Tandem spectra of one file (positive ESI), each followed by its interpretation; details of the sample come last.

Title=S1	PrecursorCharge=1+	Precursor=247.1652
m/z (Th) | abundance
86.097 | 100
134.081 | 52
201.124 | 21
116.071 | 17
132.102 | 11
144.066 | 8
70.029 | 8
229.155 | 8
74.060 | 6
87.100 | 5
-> Likely formula C11H22N2O4 ([M+H]+, ion C11H23N2O4+). Likely class: Carboxylic acids and derivatives. It comes off at 1.0 min.
Annotated peaks: 70.029 C3H4NO+; 74.060 C3H8NO+; 86.097 C5H12N+; 116.071 C5H10NO2+; 132.102 C6H14NO2+; 134.081 C5H12NO3+; 144.066 C6H10NO3+; 201.124 C9H17N2O3+ loss of C2H6O; 229.155 C11H21N2O3+ loss of H2O

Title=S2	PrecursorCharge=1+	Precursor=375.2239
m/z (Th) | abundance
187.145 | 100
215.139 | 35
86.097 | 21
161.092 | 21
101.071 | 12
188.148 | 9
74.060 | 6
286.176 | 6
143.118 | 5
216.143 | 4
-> Likely formula C16H30N4O6 ([M+H]+, ion C16H31N4O6+). It comes off at 1.0 min.
Annotated peaks: 74.060 C3H8NO+; 86.097 C5H12N+; 101.071 C4H9N2O+; 143.118 C7H15N2O+; 161.092 C6H13N2O3+; 187.145 C9H19N2O2+; 215.139 C10H19N2O3+; 286.176 C13H24N3O4+ loss of C3H7NO2
Possible structures for C16H30N4O6 [M+H]+ (probability): CC(C)CC(NC(=O)C(N)C(C)O)C(=O)NC(C)C(=O)NC(C)C(=O)O (in silico), p=0.12; CCC(C)C(NC(=O)C(N)C(C)O)C(=O)NC(C)C(=O)NC(C)C(=O)O (in silico), p=0.03; none of these, p=0.85

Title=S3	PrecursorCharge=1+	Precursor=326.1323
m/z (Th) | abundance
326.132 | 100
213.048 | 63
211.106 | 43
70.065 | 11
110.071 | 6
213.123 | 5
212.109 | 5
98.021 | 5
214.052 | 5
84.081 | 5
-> Likely formula C12H21N3O6 ([M+Na]+, ion C12H21N3NaO6+). Another ion of the same compound would help confirm this. It comes off at 1.0 min.
Annotated peaks: 70.065 C4H8N+; 84.081 C5H10N+; 98.021 C2H5NNaO2+; 110.071 C5H8N3+; 211.106 C8H16N2NaO3+; 213.048 C6H10N2NaO5+; 213.123 C10H17N2O3+; 326.132 C12H21N3NaO6+ precursor

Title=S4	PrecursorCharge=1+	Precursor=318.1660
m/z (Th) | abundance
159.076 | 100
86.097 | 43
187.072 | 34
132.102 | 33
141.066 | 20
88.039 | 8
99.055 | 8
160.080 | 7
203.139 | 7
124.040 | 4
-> Likely formula C13H23N3O6 ([M+H]+, ion C13H24N3O6+). Likely class: Polypeptides. It comes off at 1.0 min.
Annotated peaks: 86.097 C5H12N+; 88.039 C3H6NO2+; 99.055 C4H7N2O+; 132.102 C6H14NO2+; 141.066 C6H9N2O2+; 159.076 C6H11N2O3+; 187.072 C7H11N2O4+; 203.139 C9H19N2O3+
Possible structures for C13H23N3O6 [M+H]+ (probability): Asp-Ala-Leu, CC(C)CC(NC(=O)C(C)NC(=O)C(N)CC(=O)O)C(=O)O, p=0.18; Asp-Ala-Ile, CCC(C)C(NC(=O)C(C)NC(=O)C(N)CC(=O)O)C(=O)O, p=0.11; none of these, p=0.71

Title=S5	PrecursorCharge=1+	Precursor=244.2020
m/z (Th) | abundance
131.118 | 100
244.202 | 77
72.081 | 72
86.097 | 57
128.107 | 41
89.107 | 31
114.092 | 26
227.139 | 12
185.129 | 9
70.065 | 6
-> Composition C12H26N3O2+; not identified further. Likely class: Carboxylic acids and derivatives. It comes off at 1.0 min.
Annotated peaks: 70.065 C4H8N+; 72.081 C4H10N+; 86.097 C5H12N+; 89.107 C4H13N2+; 114.092 C6H12NO+; 128.107 C7H14NO+; 131.118 C6H15N2O+; 185.129 C9H17N2O2+ loss of C3H9N; 244.202 C12H26N3O2+ precursor

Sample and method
Source: Homo sapiens
Mass spectrometer: Q Exactive
Study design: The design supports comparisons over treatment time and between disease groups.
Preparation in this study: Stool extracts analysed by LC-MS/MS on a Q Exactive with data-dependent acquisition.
Material: feces
Time: week 2
Clinical group: Crohn's disease
Study: Untargeted Metabolomics Samples UCSD
Keywords: untargeted metabolomics, LCMS
